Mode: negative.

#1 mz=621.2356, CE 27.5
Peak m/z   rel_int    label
70.014     11
458.210    12         C27H28N3O4- (loss of C8H5NO3)
459.217    16
473.196    14         C27H27N3O5-•
474.204    17         C27H28N3O5- (loss of C8H5NO2)
486.208    33         C33H28NO3- (loss of C2H5N3O4)
488.187    19         C32H26NO4- (loss of C3H7N3O3)
489.187    71
501.230    100
516.180    18         C31H24N4O4-•
518.231    29
533.259    58
545.220    82         C33H29N4O4- (loss of C2H4O3)
548.205    69
559.234    16
562.219    21
577.245    15
621.236    84         C35H33N4O7- (precursor)
Call: The ion is C35H33N4O7-. (p = 0.97).

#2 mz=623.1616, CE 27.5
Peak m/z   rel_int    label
151.004    3
199.040    4          C12H7O3-
227.035    5          C13H7O4-
242.023    3
243.030    26         C13H7O5-
255.030    17
257.045    3          C14H9O5-
270.017    3
271.025    46
272.031    5
285.041    6          C15H9O6-
299.020    44
300.027    40         C15H8O7-•
314.043    35         C16H10O7-•
315.051    100        C16H11O7-
316.055    3
389.162    3
623.162    92         C28H31O16- (precursor)
Call: Neutral formula C28H32O16 ([M-H]-); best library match isorhamnetin-3-O-rutinoside, SMILES COc1cc(-c2oc3cc(O)cc(O)c3c(=O)c2OC2OC(COC3OC(C)C(O)C(O)C3O)C(O)C(O)C2O)ccc1O. The isomer COc1cc(-c2oc3cc(O)cc(O)c3c(=O)c2OCC2OC(OC3OC(C)C(O)C(O)C3O)C(O)C(O)C2O)ccc1O fits about as well.

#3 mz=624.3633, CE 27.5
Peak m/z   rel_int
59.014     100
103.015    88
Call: Unassigned.

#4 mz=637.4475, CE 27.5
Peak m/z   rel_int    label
273.222    8          C19H29O-
317.212    49         C20H29O3-
319.228    100        C20H31O3-
320.231    5
335.224    7          C20H31O4-
637.448    85         C40H61O6- (precursor)
Call: The ion is C40H61O6-. Class: Prenol lipids. (p = 0.95).

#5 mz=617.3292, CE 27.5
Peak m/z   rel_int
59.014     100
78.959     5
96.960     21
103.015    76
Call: No annotation.

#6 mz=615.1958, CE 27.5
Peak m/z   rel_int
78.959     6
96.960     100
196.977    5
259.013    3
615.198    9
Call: No annotation.

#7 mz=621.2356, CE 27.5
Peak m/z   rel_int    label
116.928    17
311.221    11
373.785    9
445.204    18         C29H25N4O- (loss of C6H8O6)
457.202    10         C29H29O5- (loss of C6H4N4O2)
458.211    10
459.222    13         C32H29NO2-•
474.202    22
485.198    13
486.207    28         C33H28NO3- (loss of C2H5N3O4)
489.233    14         C33H31NO3-•
501.230    100
527.212    11
533.262    38
545.222    50
548.204    16
577.244    20
621.242    22         C35H33N4O7- (precursor)
Call: Likely formula C35H34N4O7 ([M-H]-, ion C35H33N4O7-). (p = 0.91).

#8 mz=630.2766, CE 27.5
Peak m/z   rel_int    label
59.014     10         C2H3O2-
61.988     96
69.035     6          C4H5O-
73.029     10         C3H5O2-
101.024    4          C4H5O3-
319.228    100        C20H31O3-
320.231    3
333.243    4          C21H33O3-
361.239    6          C22H33O4-
Call: Precursor ion composition C29H44NO14-; no structure assigned.

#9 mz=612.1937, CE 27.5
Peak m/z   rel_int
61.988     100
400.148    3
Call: Precursor ion composition C27H34NO15-; no structure assigned.

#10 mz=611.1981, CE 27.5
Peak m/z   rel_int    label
59.014     46         C2H3O2-
61.988     4
72.993     4          C2HO3-
119.050    6          C8H7O-
135.046    8          C8H7O2-
147.045    95         C9H7O2-
149.025    4
151.004    6
165.020    6          C8H5O4-
165.056    100        C9H9O3-
179.035    6          C9H7O4-
195.066    6          C10H11O4-
207.066    53         C11H11O4-
223.061    16         C11H11O5-
287.055    5
447.101    7
551.215    6
575.271    4
Call: The ion is C28H35O15-. (p = 0.98).

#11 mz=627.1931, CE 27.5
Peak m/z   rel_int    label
87.009     33         C3H3O3-
111.009    16         C5H3O3-
137.024    11         C7H5O3-
165.019    96         C8H5O4-
179.035    25         C9H7O4-
180.043    63         C9H8O4-•
181.051    12         C9H9O4-
194.059    12         C10H10O4-•
195.066    83         C10H11O4-
209.082    10         C11H13O4-
210.053    15         C10H10O5-•
225.077    45         C11H13O5-
262.048    11         C13H10O6-•
277.072    16         C14H13O6-
337.093    40         C16H17O8-
491.155    20         C24H27O11- (loss of C4H8O5)
609.183    19         C28H33O15- (loss of H2O)
627.193    100        C28H35O16- (precursor)
Call: The ion is C28H35O16-. (p = 0.97).

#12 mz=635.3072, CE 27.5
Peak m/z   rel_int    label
72.993     5          C2HO3-
84.993     7          C3HO3-
87.009     21         C3H3O3-
112.988    100        C4HO4-
119.050    71         C8H7O-
145.030    15         C9H5O2-
147.045    6          C9H7O2-
163.040    62         C9H7O3-
175.040    8          C10H7O3-
203.035    25         C11H7O4-
215.035    4          C12H7O4-
277.035    59         C13H9O7-
327.253    8
339.254    21         C20H35O4-
357.265    52         C20H37O5-
371.281    4          C21H39O5-
399.274    5
471.259    6          C24H39O9- (loss of C9H8O3)
Call: The ion is C33H47O12-. (p = 0.96).

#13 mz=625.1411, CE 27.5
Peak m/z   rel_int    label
107.014    5
121.029    3          C7H5O2-
151.004    24
178.999    12
243.030    6          C13H7O5-
255.030    13
271.025    22
299.020    14
300.028    59         C15H8O7-•
301.035    73         C15H9O7-
463.089    100        C21H19O12- (loss of C6H10O5)
464.091    5
625.141    20         C27H29O17- (precursor)
Call: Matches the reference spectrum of Quercetin-3,4'-O-di-beta-glucoside. Formula C27H30O17, ion [M-H]-, structure O=c1c(OC2OC(CO)C(O)C(O)C2O)c(-c2ccc(OC3OC(CO)C(O)C(O)C3O)c(O)c2)oc2cc(O)cc(O)c12. Stereochemistry is not determined.

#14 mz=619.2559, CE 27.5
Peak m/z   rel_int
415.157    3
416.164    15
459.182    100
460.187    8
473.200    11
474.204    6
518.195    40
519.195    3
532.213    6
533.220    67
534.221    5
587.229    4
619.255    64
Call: Unassigned.

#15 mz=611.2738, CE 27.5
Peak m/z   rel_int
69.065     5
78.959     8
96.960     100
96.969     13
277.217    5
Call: No annotation.

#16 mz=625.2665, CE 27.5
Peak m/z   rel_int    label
70.081     3
213.103    8          C13H13N2O-
299.140    2          C17H19N2O3-
433.129    4          C25H21O7- (loss of C10H16N4)
447.145    4          C26H23O7- (loss of C9H14N4)
448.155    9
449.160    7
463.178    22
478.201    3
479.208    16
491.172    28         C29H23N4O4- (loss of C6H14O3)
505.187    3          C27H27N3O7-•
506.196    5          C30H26N4O4-•
523.198    4          C30H27N4O5- (loss of C5H10O2)
538.222    29         C31H30N4O5-•
539.230    8          C31H31N4O5- (loss of C4H6O2)
593.241    9          C34H33N4O6- (loss of CH4O)
625.267    100        C35H37N4O7- (precursor)
Call: Likely formula C35H38N4O7 ([M-H]-, ion C35H37N4O7-). (p = 0.93).

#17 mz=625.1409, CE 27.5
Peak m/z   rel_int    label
107.014    6
121.030    6          C7H5O2-
151.004    24
178.999    11
243.029    5          C13H7O5-
255.030    16
271.025    35
299.020    10
300.027    68         C15H8O7-•
301.035    90         C15H9O7-
302.039    3
463.088    100        C21H19O12- (loss of C6H10O5)
464.091    5
625.141    10         C27H29O17- (precursor)
Call: Putatively Quercetin-3,4'-O-di-beta-glucoside (C27H30O17, [M-H]-): O=c1c(OC2OC(CO)C(O)C(O)C2O)c(-c2ccc(OC3OC(CO)C(O)C(O)C3O)c(O)c2)oc2cc(O)cc(O)c12 Isomers are not excluded.

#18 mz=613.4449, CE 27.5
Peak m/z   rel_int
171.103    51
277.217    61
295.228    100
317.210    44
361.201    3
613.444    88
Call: Unknown.

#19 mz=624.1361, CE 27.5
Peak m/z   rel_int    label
59.014     6          C2H3O2-
72.993     9          C2HO3-
87.009     27         C3H3O3-
109.030    6          C6H5O2-
112.988    49         C4HO4-
121.030    34         C7H5O2-
135.045    61         C8H7O2-
149.009    100        C4H5O6-
161.024    15         C9H5O3-
163.040    8          C9H7O3-
164.072    7          C9H10NO2-
179.035    43         C9H7O4-
219.030    21         C11H7O5-
286.108    98         C16H16NO4-
293.030    39         C13H9O8-
312.088    36         C17H14NO5-
330.099    8          C17H16NO6-
462.104    15         C21H20NO11- (loss of C9H6O3)
Call: The ion is C30H26NO14-. (p = 1.00).

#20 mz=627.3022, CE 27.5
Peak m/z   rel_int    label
59.014     72         C2H3O2-
71.014     40         C3H3O2-
73.030     22         C3H5O2-
89.025     63         C3H5O3-
99.009     19         C4H3O3-
101.024    24         C4H5O3-
115.040    8          C5H7O3-
125.024    8          C6H5O3-
131.035    11         C5H7O4-
143.035    9          C6H7O4-
149.045    25         C5H9O5-
163.062    8          C6H11O5-
205.071    10
289.217    66         C19H29O2-
293.088    27         C11H17O9-
333.170    9
333.207    100        C20H29O4-
565.208    10
Call: The ion is C31H47O13-. (p = 0.99).

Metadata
Species named by the depositors: Sagittaria trifolia
MS platform: Q Exactive
Title: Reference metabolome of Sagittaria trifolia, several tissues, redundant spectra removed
